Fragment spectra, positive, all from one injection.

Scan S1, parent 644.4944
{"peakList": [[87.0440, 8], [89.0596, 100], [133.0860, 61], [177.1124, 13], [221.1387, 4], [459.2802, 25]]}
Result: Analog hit: Polidocanol | CCCCCCCCCCCCOCCOCCOCCOCCOCCOCCOCCOCCOCCO | [M+NH4]+ | delta +44.0262 | +C2H4O. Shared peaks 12, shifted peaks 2. Ion C32H70NO11+, neutral C32H66O11. The formula is firmer than the structure. RT = 11.5 min.
Peak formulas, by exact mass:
  87.0440 C4H7O2+
  89.0596 C4H9O2+
  133.0860 C6H13O3+
  177.1124 C8H17O4+
  221.1387 C10H21O5+
  459.2802 C20H43O11+

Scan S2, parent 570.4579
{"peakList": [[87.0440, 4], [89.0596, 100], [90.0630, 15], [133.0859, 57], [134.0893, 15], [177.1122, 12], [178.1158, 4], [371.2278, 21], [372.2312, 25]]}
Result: Ion C29H64NO9+, likely [M+NH4]+ of C29H60O9; structure open. Class: Organooxygen compounds. RT = 11.5 min.
Ranked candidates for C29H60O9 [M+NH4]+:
  CCCCCCCCCCCC(C)OCCOCCOCCOCCOCCOCCOCCOCCO, p=0.26
  CCCCCCCCCCCCCOCCOCCOCCOCCOCCOCCOCCOCCO, p=0.14
  CCCCCCCCCCC(CC)OCCOCCOCCOCCOCCOCCOCCOCCO (in silico), p=0.04
  CCCCCCC(CCCCCC)OCCOCCOCCOCCOCCOCCOCCOCCO (in silico), p=0.03
  other, p=0.53
Peak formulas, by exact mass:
  87.0440 C4H7O2+
  89.0596 C4H9O2+
  133.0859 C6H13O3+
  177.1122 C8H17O4+
  371.2278 C16H35O9+

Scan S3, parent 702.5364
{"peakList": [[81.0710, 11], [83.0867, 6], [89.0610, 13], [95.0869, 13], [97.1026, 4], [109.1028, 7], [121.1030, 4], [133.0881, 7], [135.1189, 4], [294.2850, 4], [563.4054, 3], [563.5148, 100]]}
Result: No confident match or formula. RT = 11.6 min

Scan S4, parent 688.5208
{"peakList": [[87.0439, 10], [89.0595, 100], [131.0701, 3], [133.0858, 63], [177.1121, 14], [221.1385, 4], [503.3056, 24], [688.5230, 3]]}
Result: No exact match. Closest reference: Polidocanol, CCCCCCCCCCCCOCCOCCOCCOCCOCCOCCOCCOCCOCCO ([M+NH4]+ 600.4681), shifted by +88.0524 (+C4H8O2). 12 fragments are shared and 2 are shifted. Likely C34H70O12, observed as [M+NH4]+. The link is tentative. RT = 11.5 min.
Peak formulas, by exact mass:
  87.0439 C4H7O2+
  89.0595 C4H9O2+
  131.0701 C6H11O3+
  133.0858 C6H13O3+
  177.1121 C8H17O4+
  221.1385 C10H21O5+
  503.3056 C22H47O12+
  688.5230 C34H74NO12+ precursor

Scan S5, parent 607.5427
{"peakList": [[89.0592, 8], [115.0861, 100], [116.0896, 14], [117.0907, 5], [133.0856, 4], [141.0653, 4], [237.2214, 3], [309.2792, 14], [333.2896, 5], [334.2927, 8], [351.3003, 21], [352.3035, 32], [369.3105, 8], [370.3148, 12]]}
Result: The ion is C37H71N2O4+. Class: Carboxylic acids and derivatives. RT = 11.7 min.
Ranked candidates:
  CCCCCCCCCCCCCCCC(=O)OC(CCCCCCCCCCCCC)CC(=O)NC1CCCNC1=O as [M+H]+ (in silico), p=0.11
  CCCCCCCCCCCCCCCC(=O)OC(CCCCCCCCCCCCC)CC(=O)NC(CCCN)C(=O)O as [M+H-H2O]+, p=0.04
  other, p=0.85
Peak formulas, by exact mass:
  115.0861 C5H11N2O+
  309.2792 C20H37O2+
  333.2896 C21H37N2O+
  351.3003 C21H39N2O2+
  369.3105 C21H41N2O3+

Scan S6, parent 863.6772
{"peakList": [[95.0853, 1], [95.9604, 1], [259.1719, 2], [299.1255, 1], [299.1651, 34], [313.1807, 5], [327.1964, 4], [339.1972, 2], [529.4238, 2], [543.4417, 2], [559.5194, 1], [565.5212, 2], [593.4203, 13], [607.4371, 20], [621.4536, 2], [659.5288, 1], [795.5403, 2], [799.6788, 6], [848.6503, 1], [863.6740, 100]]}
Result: Unknown. RT = 11.6 min

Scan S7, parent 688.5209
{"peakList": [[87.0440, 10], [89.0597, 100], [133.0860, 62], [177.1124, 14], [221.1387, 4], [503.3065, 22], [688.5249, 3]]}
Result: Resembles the [M+NH4]+ spectrum of Polidocanol (CCCCCCCCCCCCOCCOCCOCCOCCOCCOCCOCCOCCOCCO, m/z 600.4681); the precursor differs by +C4H8O2. 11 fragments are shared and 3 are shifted. Formula C34H70O12, [M+NH4]+. The link is tentative. RT = 11.5 min.
Peak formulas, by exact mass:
  87.0440 C4H7O2+
  89.0597 C4H9O2+
  133.0860 C6H13O3+
  177.1124 C8H17O4+
  221.1387 C10H21O5+
  503.3065 C22H47O12+
  688.5249 C34H74NO12+ precursor

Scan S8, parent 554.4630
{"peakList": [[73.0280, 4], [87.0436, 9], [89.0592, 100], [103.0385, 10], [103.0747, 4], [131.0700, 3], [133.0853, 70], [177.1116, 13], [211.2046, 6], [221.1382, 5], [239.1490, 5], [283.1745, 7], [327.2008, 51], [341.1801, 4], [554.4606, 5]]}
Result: Ion C29H64NO8+, likely [M+NH4]+ of C29H60O8; structure open. RT = 11.7 min.
Ranked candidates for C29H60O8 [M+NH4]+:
  CCCCCCCCCCCCCCCOCCOCCOCCOCCOCCOCCOCCO, p=0.24
  CCCCCCCCCCCCCC(C)OCCOCCOCCOCCOCCOCCOCCO (in silico), p=0.06
  other, p=0.70
Peak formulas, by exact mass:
  87.0436 C4H7O2+
  103.0385 C4H7O3+
  103.0747 C5H11O2+
  239.1490 C10H23O6+
  283.1745 C12H27O7+
  327.2008 C14H31O8+
  554.4606 C29H64NO8+ precursor

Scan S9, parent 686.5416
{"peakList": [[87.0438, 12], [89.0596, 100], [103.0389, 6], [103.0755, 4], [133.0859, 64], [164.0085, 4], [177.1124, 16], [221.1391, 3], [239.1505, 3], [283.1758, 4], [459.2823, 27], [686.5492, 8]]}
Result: Ion C35H76NO11+, likely [M+NH4]+ of C35H72O11; structure open. RT = 11.6 min.
Ranked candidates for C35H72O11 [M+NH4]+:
  CCCCCCCCCCCCCCCOCCOCCOCCOCCOCCOCCOCCOCCOCCOCCO, p=0.33
  CCCCCCCCCCCCCC(C)OCCOCCOCCOCCOCCOCCOCCOCCOCCOCCO (in silico), p=0.04
  other, p=0.63
Peak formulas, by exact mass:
  87.0438 C4H7O2+
  89.0596 C4H9O2+
  103.0389 C4H7O3+
  103.0755 C5H11O2+
  133.0859 C6H13O3+
  177.1124 C8H17O4+
  686.5492 C35H76NO11+ precursor

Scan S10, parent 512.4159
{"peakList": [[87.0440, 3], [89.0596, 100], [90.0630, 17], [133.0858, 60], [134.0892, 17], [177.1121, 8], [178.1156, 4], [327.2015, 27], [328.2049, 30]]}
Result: Ion C26H58NO8+, likely [M+NH4]+ of C26H54O8; structure open. Class: Organooxygen compounds. RT = 11.5 min.
Ranked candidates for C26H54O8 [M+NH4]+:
  Dodecylheptaglycol, CCCCCCCCCCCCOCCOCCOCCOCCOCCOCCOCCO, p=0.30
  CCCCCCCCCCC(C)OCCOCCOCCOCCOCCOCCOCCO (in silico), p=0.05
  other, p=0.65
Peak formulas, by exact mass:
  89.0596 C4H9O2+
  133.0858 C6H13O3+
  177.1121 C8H17O4+
  327.2015 C14H31O8+

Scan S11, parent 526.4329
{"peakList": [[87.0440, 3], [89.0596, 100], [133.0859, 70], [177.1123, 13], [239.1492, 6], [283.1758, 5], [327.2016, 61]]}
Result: Ion C27H60NO8+, likely [M+NH4]+ of C27H56O8; structure open. Class: Organooxygen compounds. RT = 11.6 min.
Ranked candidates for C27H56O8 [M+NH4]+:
  CCCCCCCCCCCCCOCCOCCOCCOCCOCCOCCOCCO, p=0.19
  CCCCCCCCCCCC(C)OCCOCCOCCOCCOCCOCCOCCO (in silico), p=0.10
  other, p=0.71
Peak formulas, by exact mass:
  239.1492 C10H23O6+
  283.1758 C12H27O7+
  327.2016 C14H31O8+

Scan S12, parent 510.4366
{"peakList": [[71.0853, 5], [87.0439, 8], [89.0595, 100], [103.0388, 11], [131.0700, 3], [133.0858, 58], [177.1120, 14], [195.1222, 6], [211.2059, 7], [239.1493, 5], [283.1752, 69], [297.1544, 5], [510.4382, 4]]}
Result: Ion C27H60NO7+, likely [M+NH4]+ of C27H56O7; structure open. RT = 11.7 min.
Ranked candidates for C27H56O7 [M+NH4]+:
  CCCCCCCCCCCCCCCOCCOCCOCCOCCOCCOCCO, p=0.36
  CCCCCCCCCCCCCC(C)OCCOCCOCCOCCOCCOCCO (in silico), p=0.07
  other, p=0.57
Peak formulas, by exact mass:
  71.0853 C5H11+
  87.0439 C4H7O2+
  103.0388 C4H7O3+
  195.1222 C8H19O5+
  211.2059 C14H27O+
  239.1493 C10H23O6+
  283.1752 C12H27O7+
  510.4382 C27H60NO7+ precursor

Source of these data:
Organism: Burkholderia
Acquired on: Orbitrap ID-X
Preparation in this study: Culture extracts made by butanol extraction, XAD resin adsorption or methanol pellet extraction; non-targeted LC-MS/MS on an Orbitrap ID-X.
Sample: method: Orbitrap ID-X LC-MS/MS; extract: butanol; medium: M20
Title: Non-targeted LC-MS/MS of culture extract of heterologous lasso peptide production strains
